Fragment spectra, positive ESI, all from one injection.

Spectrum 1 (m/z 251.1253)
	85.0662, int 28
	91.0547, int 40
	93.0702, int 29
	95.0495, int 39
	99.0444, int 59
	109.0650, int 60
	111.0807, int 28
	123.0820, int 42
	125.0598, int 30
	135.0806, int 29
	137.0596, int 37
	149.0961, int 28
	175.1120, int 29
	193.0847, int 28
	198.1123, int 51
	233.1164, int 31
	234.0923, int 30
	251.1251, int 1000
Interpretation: The ion is C12H20NaO4+. Another ion of the same compound would help confirm this. Estimated probability 0.98. Retention time: 2.0 min.
Peak formulas, by exact mass: 251.1251 C12H20NaO4+ (precursor) | 175.1120 C12H15O+ loss of H5NaO3 | 137.0596 C8H9O2+ loss of C4H11NaO2 | 125.0598 C7H9O2+ loss of C5H11NaO2 | 111.0807 C7H11O+ loss of C5H9NaO3 | 109.0650 C7H9O+ loss of C5H11NaO3 | 99.0444 C5H7O2+ loss of C7H13NaO2 | 95.0495 C6H7O+ loss of C6H13NaO3 | 93.0702 C7H9+ loss of C5H11NaO4 | 91.0547 C7H7+ loss of C5H13NaO4

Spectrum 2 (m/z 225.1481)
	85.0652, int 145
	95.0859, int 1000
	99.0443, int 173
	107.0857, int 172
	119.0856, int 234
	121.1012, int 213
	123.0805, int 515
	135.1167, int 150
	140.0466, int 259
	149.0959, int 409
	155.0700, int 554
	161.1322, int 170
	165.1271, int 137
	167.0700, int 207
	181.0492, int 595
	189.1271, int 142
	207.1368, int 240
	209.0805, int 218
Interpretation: Ion C13H21O3+, likely [M+H]+ of C13H20O3; structure open. Estimated probability 0.96. Retention time: 2.0 min.
Peak formulas, by exact mass: 189.1271 C13H17O+ loss of 2 H2O | 167.0700 C9H11O3+ loss of C4H10 | 165.1271 C11H17O+ loss of C2H4O2 | 161.1322 C12H17+ loss of CH2O2 + H2O | 155.0700 C8H11O3+ loss of C5H10 | 140.0466 C7H8O3+• | 135.1167 C10H15+ loss of C3H6O3 | 119.0856 C9H11+ loss of C4H10O3 | 107.0857 C8H11+ loss of C5H10O3 | 99.0443 C5H7O2+ loss of C8H14O | 95.0859 C7H11+ loss of C6H10O3 | 85.0652 C5H9O+ loss of C8H12O2

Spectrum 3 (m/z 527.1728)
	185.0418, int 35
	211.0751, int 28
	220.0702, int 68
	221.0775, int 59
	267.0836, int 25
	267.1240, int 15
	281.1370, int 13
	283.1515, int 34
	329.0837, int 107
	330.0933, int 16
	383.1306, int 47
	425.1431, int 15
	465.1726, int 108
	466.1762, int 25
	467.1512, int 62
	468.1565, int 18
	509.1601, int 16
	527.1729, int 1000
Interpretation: Ion C22H32NaO13+, likely [M+Na]+ of C22H32O13; structure open. Likely class: Saccharolipids. Estimated probability 0.97. Retention time: 2.0 min.
Peak formulas, by exact mass: 527.1729 C22H32NaO13+ (precursor) | 467.1512 C20H28NaO11+ loss of C2H4O2 | 465.1726 C21H30NaO10+ loss of CH2O3 | 383.1306 C16H24NaO9+ loss of C6H8O4 | 329.0837 C12H18NaO9+ loss of C10H14O4 | 283.1515 C13H24NaO5+ | 281.1370 C13H22NaO5+ | 267.0836 C11H16NaO6+ | 221.0775 C10H14NaO4+ | 220.0702 C10H13NaO4+• | 211.0751 C14H11O2+ | 185.0418 C6H10NaO5+
Chance of each structure for C22H32O13 [M+Na]+: 10% COc1cc(CCO)cc(OC)c1OC1OC(COC(=O)CC(C)(O)CC(=O)O)C(O)C(O)C1O (in silico) | 4% COc1cc(CC(O)CO)ccc1OC1OC(COC(=O)CC(C)(O)CC(=O)O)C(O)C(O)C1O (in silico) | 86% other

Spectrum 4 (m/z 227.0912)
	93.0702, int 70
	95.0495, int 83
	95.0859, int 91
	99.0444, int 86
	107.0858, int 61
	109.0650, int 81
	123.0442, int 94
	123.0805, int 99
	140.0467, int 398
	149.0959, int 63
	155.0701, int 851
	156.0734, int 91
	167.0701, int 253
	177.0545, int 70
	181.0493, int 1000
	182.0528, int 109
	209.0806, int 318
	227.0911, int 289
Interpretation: Ion C11H15O5+, likely [M+H]+ of C11H14O5; structure open. Likely class: Organooxygen compounds. Estimated probability 0.96. Retention time: 2.0 min.
Peak formulas, by exact mass: 227.0911 C11H15O5+ (precursor) | 209.0806 C11H13O4+ loss of H2O | 181.0493 C9H9O4+ loss of C2H6O | 177.0545 C10H9O3+ loss of CH6O2 | 167.0701 C9H11O3+ loss of C2H4O2 | 155.0701 C8H11O3+ loss of C3H4O2 | 140.0467 C7H8O3+• | 123.0442 C7H7O2+ loss of C4H8O3 | 109.0650 C7H9O+ loss of C4H6O4 | 107.0858 C8H11+ loss of C3H4O5 | 99.0444 C5H7O2+ loss of C6H8O3 | 95.0859 C7H11+ loss of C4H4O5 | 95.0495 C6H7O+ loss of C5H8O4 | 93.0702 C7H9+ loss of C4H6O5
Chance of each structure for C11H14O5 [M+H]+: 40% COc1cc(C(=O)CCO)cc(OC)c1O | 60% other

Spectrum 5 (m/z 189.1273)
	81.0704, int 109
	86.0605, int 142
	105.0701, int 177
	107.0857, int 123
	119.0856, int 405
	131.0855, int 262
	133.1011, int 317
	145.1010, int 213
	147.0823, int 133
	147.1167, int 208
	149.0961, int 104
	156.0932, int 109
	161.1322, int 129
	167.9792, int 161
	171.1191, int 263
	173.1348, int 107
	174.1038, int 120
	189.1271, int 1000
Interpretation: The ion is C13H17O+. Estimated probability 1.00. Retention time: 2.1 min.
Peak formulas, by exact mass: 189.1271 C13H17O+ (precursor) | 174.1038 C12H14O+• | 161.1322 C12H17+ loss of CO | 156.0932 C12H12+• | 147.1167 C11H15+ loss of C2H2O | 145.1010 C11H13+ loss of C2H4O | 133.1011 C10H13+ loss of C3H4O | 131.0855 C10H11+ loss of C3H6O | 119.0856 C9H11+ loss of C4H6O | 107.0857 C8H11+ loss of C5H6O | 105.0701 C8H9+ loss of C5H8O | 81.0704 C6H9+ loss of C7H8O

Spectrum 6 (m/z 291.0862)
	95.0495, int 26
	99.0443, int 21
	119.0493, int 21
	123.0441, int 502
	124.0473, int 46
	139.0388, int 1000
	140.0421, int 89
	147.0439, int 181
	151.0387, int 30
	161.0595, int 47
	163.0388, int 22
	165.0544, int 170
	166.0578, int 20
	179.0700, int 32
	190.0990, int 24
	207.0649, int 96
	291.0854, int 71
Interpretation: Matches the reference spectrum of epicatechin. Formula C15H14O6, ion [M+H]+, structure Oc1cc(O)c2c(c1)OC(c1ccc(O)c(O)c1)C(O)C2. Alternative with the same formula: 3`,4,4`,5,7-Pentahydroxyflavan (Oc1cc(O)c2c(c1)OC(c1ccc(O)c(O)c1)CC2O). Compound class: Phenylpropanoids and polyketides > Flavonoids. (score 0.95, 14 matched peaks). Retention time: 2.1 min.
Peak formulas, by exact mass: 291.0854 C15H15O6+ (precursor) | 207.0649 C11H11O4+ loss of C4H4O2 | 179.0700 C10H11O3+ loss of C5H4O3 | 165.0544 C9H9O3+ loss of C6H6O3 | 163.0388 C9H7O3+ loss of C6H8O3 | 161.0595 C10H9O2+ loss of C5H6O4 | 151.0387 C8H7O3+ loss of C7H8O3 | 147.0439 C9H7O2+ loss of C6H8O4 | 139.0388 C7H7O3+ loss of C8H8O3 | 123.0441 C7H7O2+ loss of C8H8O4 | 119.0493 C8H7O+ loss of C7H8O5 | 95.0495 C6H7O+ loss of C9H8O5

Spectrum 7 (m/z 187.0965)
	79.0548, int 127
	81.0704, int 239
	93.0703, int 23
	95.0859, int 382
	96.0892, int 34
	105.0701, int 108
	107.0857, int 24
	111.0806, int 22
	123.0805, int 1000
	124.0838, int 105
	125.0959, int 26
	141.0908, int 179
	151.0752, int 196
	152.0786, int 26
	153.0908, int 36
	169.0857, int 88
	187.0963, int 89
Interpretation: The ion is C9H15O4+. Estimated probability 1.00. Retention time: 2.1 min.
Peak formulas, by exact mass: 187.0963 C9H15O4+ (precursor) | 169.0857 C9H13O3+ loss of H2O | 151.0752 C9H11O2+ loss of 2 H2O | 141.0908 C8H13O2+ loss of CH2O2 | 105.0701 C8H9+ loss of CH6O4 | 95.0859 C7H11+ loss of C2H4O4 | 81.0704 C6H9+ loss of C3H6O4 | 79.0548 C6H7+ loss of C3H8O4

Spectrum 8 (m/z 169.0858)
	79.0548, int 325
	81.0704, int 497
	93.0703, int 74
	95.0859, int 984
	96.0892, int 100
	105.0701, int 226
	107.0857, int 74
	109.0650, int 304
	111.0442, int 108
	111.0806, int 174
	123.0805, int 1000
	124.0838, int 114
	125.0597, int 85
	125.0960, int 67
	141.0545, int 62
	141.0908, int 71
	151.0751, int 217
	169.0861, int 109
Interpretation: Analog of Terrein (CCCC1CC(=O)C(=O)C1=O); mass difference +14.0157, +CH2. (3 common, 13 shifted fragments) Ion C9H13O3+, neutral C9H12O3. The formula is firmer than the structure. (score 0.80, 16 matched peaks). Retention time: 2.1 min.
Peak formulas, by exact mass: 169.0861 C9H13O3+ (precursor) | 151.0751 C9H11O2+ loss of H2O | 141.0908 C8H13O2+ loss of CO | 125.0597 C7H9O2+ loss of C2H4O | 111.0806 C7H11O+ loss of C2H2O2 | 111.0442 C6H7O2+ loss of C3H6O | 109.0650 C7H9O+ loss of C2H4O2 | 107.0857 C8H11+ loss of CH2O3 | 105.0701 C8H9+ loss of CH2O2 + H2O | 95.0859 C7H11+ loss of C2H2O3 | 93.0703 C7H9+ loss of C2H4O3 | 81.0704 C6H9+ loss of C3H4O3 | 79.0548 C6H7+ loss of C3H6O3

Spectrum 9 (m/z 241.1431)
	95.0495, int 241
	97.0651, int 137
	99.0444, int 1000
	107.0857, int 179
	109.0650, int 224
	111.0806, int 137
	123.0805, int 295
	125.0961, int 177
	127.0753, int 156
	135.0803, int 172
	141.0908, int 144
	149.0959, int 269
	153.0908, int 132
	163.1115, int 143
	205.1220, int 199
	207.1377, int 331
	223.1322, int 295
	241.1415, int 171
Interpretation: The ion is C13H21O4+. Estimated probability 0.98. Retention time: 2.1 min.
Peak formulas, by exact mass: 241.1415 C13H21O4+ (precursor) | 223.1322 C13H19O3+ loss of H2O | 205.1220 C13H17O2+ loss of 2 H2O | 163.1115 C11H15O+ loss of C2H6O3 | 153.0908 C9H13O2+ loss of C4H8O2 | 141.0908 C8H13O2+ loss of C5H8O2 | 127.0753 C7H11O2+ loss of C6H10O2 | 111.0806 C7H11O+ loss of C6H10O3 | 109.0650 C7H9O+ loss of C6H12O3 | 107.0857 C8H11+ loss of C5H10O4 | 99.0444 C5H7O2+ loss of C8H14O2 | 97.0651 C6H9O+ loss of C7H12O3 | 95.0495 C6H7O+ loss of C7H14O3

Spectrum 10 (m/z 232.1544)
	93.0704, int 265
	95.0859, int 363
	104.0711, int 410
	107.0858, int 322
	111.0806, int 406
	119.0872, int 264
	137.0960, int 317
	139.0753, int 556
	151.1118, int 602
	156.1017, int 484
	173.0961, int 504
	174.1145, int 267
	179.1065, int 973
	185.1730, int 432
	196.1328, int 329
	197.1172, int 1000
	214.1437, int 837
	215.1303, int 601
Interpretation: The ion is C11H22NO4+. Estimated probability 1.00. Retention time: 2.1 min.
Peak formulas, by exact mass: 214.1437 C11H20NO3+ loss of H2O | 197.1172 C11H17O3+ loss of H2O + NH3 | 196.1328 C11H18NO2+ loss of 2 H2O | 179.1065 C11H15O2+ loss of 2 H2O + NH3 | 156.1017 C8H14NO2+ loss of C3H8O2 | 151.1118 C10H15O+ loss of CH7NO3 | 139.0753 C8H11O2+ loss of C3H11NO2 | 137.0960 C9H13O+ loss of C2H9NO3 | 111.0806 C7H11O+ loss of C4H11NO3 | 107.0858 C8H11+ loss of C3H11NO4 | 95.0859 C7H11+ loss of C4H11NO4 | 93.0704 C7H9+ loss of C4H13NO4

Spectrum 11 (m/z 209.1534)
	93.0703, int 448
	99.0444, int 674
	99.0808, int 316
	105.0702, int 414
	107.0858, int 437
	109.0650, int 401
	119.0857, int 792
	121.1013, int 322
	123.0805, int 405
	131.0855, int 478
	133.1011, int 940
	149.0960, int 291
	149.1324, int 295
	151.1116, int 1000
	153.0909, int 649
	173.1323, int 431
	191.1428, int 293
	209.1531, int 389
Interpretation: The ion is C13H21O2+. Estimated probability 1.00. Retention time: 2.2 min.
Peak formulas, by exact mass: 209.1531 C13H21O2+ (precursor) | 191.1428 C13H19O+ loss of H2O | 173.1323 C13H17+ loss of 2 H2O | 153.0909 C9H13O2+ loss of C4H8 | 151.1116 C10H15O+ loss of C3H6O | 149.1324 C11H17+ loss of C2H4O2 | 133.1011 C10H13+ loss of C3H8O2 | 131.0855 C10H11+ loss of C3H10O2 | 119.0857 C9H11+ loss of C4H10O2 | 109.0650 C7H9O+ loss of C6H12O | 107.0858 C8H11+ loss of C5H10O2 | 105.0702 C8H9+ loss of C5H12O2 | 99.0808 C6H11O+ loss of C7H10O | 99.0444 C5H7O2+ loss of C8H14 | 93.0703 C7H9+ loss of C6H12O2

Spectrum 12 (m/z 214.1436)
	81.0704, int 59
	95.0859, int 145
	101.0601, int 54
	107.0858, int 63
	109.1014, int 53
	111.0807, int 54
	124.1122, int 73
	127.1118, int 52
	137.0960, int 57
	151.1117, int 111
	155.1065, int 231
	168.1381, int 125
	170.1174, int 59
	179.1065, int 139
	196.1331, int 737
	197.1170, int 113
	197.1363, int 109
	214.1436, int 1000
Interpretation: The ion is C11H20NO3+. Estimated probability 1.00. Retention time: 2.2 min.
Peak formulas, by exact mass: 214.1436 C11H20NO3+ (precursor) | 197.1170 C11H17O3+ loss of NH3 | 196.1331 C11H18NO2+ loss of H2O | 179.1065 C11H15O2+ loss of H2O + NH3 | 170.1174 C9H16NO2+ loss of C2H4O | 168.1381 C10H18NO+ loss of CH2O2 | 155.1065 C9H15O2+ loss of C2H5NO | 151.1117 C10H15O+ loss of CH5NO2 | 137.0960 C9H13O+ loss of C2H7NO2 | 127.1118 C8H15O+ loss of C3H5NO2 | 124.1122 C8H14N+ loss of C3H6O3 | 111.0807 C7H11O+ loss of C4H9NO2 | 109.1014 C8H13+ loss of C3H7NO3 | 107.0858 C8H11+ loss of C3H9NO3 | 101.0601 C5H9O2+ loss of C6H11NO | 95.0859 C7H11+ loss of C4H9NO3 | 81.0704 C6H9+ loss of C5H11NO3

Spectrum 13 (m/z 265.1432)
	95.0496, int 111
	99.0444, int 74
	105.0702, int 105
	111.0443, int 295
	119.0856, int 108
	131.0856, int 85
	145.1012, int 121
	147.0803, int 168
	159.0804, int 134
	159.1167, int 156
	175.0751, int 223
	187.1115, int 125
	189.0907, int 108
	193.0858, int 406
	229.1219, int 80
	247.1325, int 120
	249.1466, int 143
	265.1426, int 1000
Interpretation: The ion is C15H21O4+. Estimated probability 1.00. Retention time: 2.2 min.
Peak formulas, by exact mass: 265.1426 C15H21O4+ (precursor) | 247.1325 C15H19O3+ loss of H2O | 229.1219 C15H17O2+ loss of 2 H2O | 193.0858 C11H13O3+ loss of C4H8O | 189.0907 C12H13O2+ loss of C3H8O2 | 187.1115 C13H15O+ loss of C2H6O3 | 175.0751 C11H11O2+ loss of C4H10O2 | 159.1167 C12H15+ loss of C3H6O4 | 159.0804 C11H11O+ loss of C4H10O3 | 147.0803 C10H11O+ loss of C5H10O3 | 145.1012 C11H13+ loss of C4H8O4 | 131.0856 C10H11+ loss of C5H10O4 | 119.0856 C9H11+ loss of C6H10O4 | 111.0443 C6H7O2+ loss of C9H14O2 | 105.0702 C8H9+ loss of C7H12O4 | 99.0444 C5H7O2+ loss of C10H14O2 | 95.0496 C6H7O+ loss of C9H14O3

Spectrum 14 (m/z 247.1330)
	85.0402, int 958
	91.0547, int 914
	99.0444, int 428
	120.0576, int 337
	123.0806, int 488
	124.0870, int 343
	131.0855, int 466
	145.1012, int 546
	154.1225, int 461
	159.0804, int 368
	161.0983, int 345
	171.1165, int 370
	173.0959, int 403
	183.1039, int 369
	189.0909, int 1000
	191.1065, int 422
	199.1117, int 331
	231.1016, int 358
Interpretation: The ion is C15H19O3+. Estimated probability 0.98. Retention time: 2.2 min.
Peak formulas, by exact mass: 231.1016 C14H15O3+ loss of CH4 | 199.1117 C14H15O+ loss of CH4O2 | 191.1065 C12H15O2+ loss of C3H4O | 189.0909 C12H13O2+ loss of C3H6O | 173.0959 C12H13O+ loss of C3H6O2 | 171.1165 C13H15+ loss of C2H4O3 | 159.0804 C11H11O+ loss of C4H8O2 | 145.1012 C11H13+ loss of C4H6O3 | 131.0855 C10H11+ loss of C5H8O3 | 120.0576 C8H8O+• | 99.0444 C5H7O2+ loss of C10H12O | 91.0547 C7H7+ loss of C8H12O3

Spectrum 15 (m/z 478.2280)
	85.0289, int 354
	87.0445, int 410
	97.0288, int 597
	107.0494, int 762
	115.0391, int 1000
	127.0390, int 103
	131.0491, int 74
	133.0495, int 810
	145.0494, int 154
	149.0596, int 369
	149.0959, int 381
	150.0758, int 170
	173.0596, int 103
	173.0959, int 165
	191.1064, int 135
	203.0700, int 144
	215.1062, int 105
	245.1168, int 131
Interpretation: C21H32O11, [M+NH4]+, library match (level 2). SMILES CC(CCc1ccc(O)cc1)OC1OC(COC2OCC(O)(CO)C2O)C(O)C(O)C1O Regioisomers cannot be ruled out by MS2. Class: Lipids and lipid-like molecules / Fatty Acyls. Retention time: 2.2 min.
Peak formulas, by exact mass: 245.1168 C15H17O3+ | 215.1062 C14H15O2+ | 203.0700 C12H11O3+ | 191.1064 C12H15O2+ | 173.0959 C12H13O+ | 173.0596 C11H9O2+ | 150.0758 C5H12NO4+ | 149.0596 C9H9O2+ | 145.0494 C6H9O4+ | 133.0495 C5H9O4+ | 131.0491 C9H7O+ | 127.0390 C6H7O3+ | 115.0391 C5H7O3+ | 107.0494 C7H7O+ | 97.0288 C5H5O2+ | 87.0445 C4H7O2+ | 85.0289 C4H5O2+

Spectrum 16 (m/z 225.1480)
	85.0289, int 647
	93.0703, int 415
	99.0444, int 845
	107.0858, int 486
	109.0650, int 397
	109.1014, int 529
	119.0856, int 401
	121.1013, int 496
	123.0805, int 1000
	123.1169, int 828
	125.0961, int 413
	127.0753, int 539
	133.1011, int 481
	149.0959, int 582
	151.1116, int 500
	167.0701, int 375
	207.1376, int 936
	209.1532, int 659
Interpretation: The ion is C13H21O3+. Estimated probability 1.00. Retention time: 2.2 min.
Peak formulas, by exact mass: 207.1376 C13H19O2+ loss of H2O | 167.0701 C9H11O3+ loss of C4H10 | 151.1116 C10H15O+ loss of C3H6O2 | 133.1011 C10H13+ loss of C3H8O3 | 127.0753 C7H11O2+ loss of C6H10O | 123.1169 C9H15+ loss of C4H6O3 | 119.0856 C9H11+ loss of C4H10O3 | 109.1014 C8H13+ loss of C5H8O3 | 109.0650 C7H9O+ loss of C6H12O2 | 107.0858 C8H11+ loss of C5H10O3 | 99.0444 C5H7O2+ loss of C8H14O | 93.0703 C7H9+ loss of C6H12O3 | 85.0289 C4H5O2+ loss of C9H16O

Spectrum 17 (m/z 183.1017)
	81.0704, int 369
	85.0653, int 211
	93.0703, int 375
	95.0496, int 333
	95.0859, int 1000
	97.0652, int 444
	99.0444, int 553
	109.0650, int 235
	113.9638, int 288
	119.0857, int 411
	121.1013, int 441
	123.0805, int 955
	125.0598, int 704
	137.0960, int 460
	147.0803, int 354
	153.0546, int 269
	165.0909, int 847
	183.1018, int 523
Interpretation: The ion is C10H15O3+. Estimated probability 1.00. Retention time: 2.2 min.
Peak formulas, by exact mass: 183.1018 C10H15O3+ (precursor) | 165.0909 C10H13O2+ loss of H2O | 153.0546 C8H9O3+ loss of C2H6 | 147.0803 C10H11O+ loss of 2 H2O | 137.0960 C9H13O+ loss of CH2O2 | 125.0598 C7H9O2+ loss of C3H6O | 119.0857 C9H11+ loss of CH2O2 + H2O | 109.0650 C7H9O+ loss of C3H6O2 | 99.0444 C5H7O2+ loss of C5H8O | 97.0652 C6H9O+ loss of C4H6O2 | 95.0859 C7H11+ loss of C3H4O3 | 95.0496 C6H7O+ loss of C4H8O2 | 93.0703 C7H9+ loss of C3H6O3 | 85.0653 C5H9O+ loss of C5H6O2 | 81.0704 C6H9+ loss of C4H6O3

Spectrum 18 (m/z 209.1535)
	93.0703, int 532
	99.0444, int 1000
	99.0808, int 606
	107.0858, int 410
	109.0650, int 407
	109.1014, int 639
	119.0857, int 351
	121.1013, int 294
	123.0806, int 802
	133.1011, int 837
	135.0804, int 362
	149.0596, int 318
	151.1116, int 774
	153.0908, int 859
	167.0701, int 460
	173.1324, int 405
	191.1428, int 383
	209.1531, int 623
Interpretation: Precursor ion composition C13H21O2+; no structure assigned. Possibly an in-source product of scan 16. Retention time: 2.3 min.
Peak formulas, by exact mass: 209.1531 C13H21O2+ (precursor) | 191.1428 C13H19O+ loss of H2O | 173.1324 C13H17+ loss of 2 H2O | 153.0908 C9H13O2+ loss of C4H8 | 151.1116 C10H15O+ loss of C3H6O | 133.1011 C10H13+ loss of C3H8O2 | 119.0857 C9H11+ loss of C4H10O2 | 109.1014 C8H13+ loss of C5H8O2 | 109.0650 C7H9O+ loss of C6H12O | 107.0858 C8H11+ loss of C5H10O2 | 99.0808 C6H11O+ loss of C7H10O | 99.0444 C5H7O2+ loss of C8H14 | 93.0703 C7H9+ loss of C6H12O2

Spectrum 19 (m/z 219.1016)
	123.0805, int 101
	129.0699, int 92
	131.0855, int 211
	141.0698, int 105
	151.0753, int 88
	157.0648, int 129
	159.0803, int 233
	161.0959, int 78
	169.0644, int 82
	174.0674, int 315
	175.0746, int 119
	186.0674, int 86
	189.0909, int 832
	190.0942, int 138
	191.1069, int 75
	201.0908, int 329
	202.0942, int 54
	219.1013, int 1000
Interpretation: The ion is C13H15O3+. Estimated probability 1.00. Retention time: 2.3 min.
Peak formulas, by exact mass: 219.1013 C13H15O3+ (precursor) | 201.0908 C13H13O2+ loss of H2O | 191.1069 C12H15O2+ loss of CO | 189.0909 C12H13O2+ loss of CH2O | 186.0674 C12H10O2+• | 175.0746 C11H11O2+ loss of C2H4O | 174.0674 C11H10O2+• | 169.0644 C12H9O+ loss of CH6O2 | 161.0959 C11H13O+ loss of C2H2O2 | 159.0803 C11H11O+ loss of C2H4O2 | 157.0648 C11H9O+ loss of C2H6O2 | 151.0753 C9H11O2+ loss of C4H4O | 141.0698 C11H9+ loss of C2H6O3 | 131.0855 C10H11+ loss of C3H4O3 | 129.0699 C10H9+ loss of C3H6O3

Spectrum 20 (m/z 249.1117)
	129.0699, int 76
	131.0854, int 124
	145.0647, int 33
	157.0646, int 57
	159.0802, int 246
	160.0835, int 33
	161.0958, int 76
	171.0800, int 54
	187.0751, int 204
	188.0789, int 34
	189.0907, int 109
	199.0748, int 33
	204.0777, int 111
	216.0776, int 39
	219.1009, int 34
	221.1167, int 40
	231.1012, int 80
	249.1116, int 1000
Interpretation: The ion is C14H17O4+. Estimated probability 1.00. Retention time: 2.3 min.
Peak formulas, by exact mass: 249.1116 C14H17O4+ (precursor) | 231.1012 C14H15O3+ loss of H2O | 221.1167 C13H17O3+ loss of CO | 219.1009 C13H15O3+ loss of CH2O | 216.0776 C13H12O3+• | 204.0777 C12H12O3+• | 199.0748 C13H11O2+ loss of CH6O2 | 189.0907 C12H13O2+ loss of C2H4O2 | 187.0751 C12H11O2+ loss of C2H6O2 | 171.0800 C12H11O+ loss of C2H6O3 | 161.0958 C11H13O+ loss of C3H4O3 | 159.0802 C11H11O+ loss of C3H6O3 | 157.0646 C11H9O+ loss of C3H8O3 | 145.0647 C10H9O+ loss of C4H8O3 | 131.0854 C10H11+ loss of C4H6O4 | 129.0699 C10H9+ loss of C4H8O4

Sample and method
Source given for the study: drinking fountain
Instrument: Q Exactive
Preparation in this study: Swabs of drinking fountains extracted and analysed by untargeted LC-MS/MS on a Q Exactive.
Setting: public drinking fountain
Material: drinking fountain swab
Project: Wide MS Course Human Habitat Group 5
Tags: Metabolomics, Meta-metabolimcs
MassIVE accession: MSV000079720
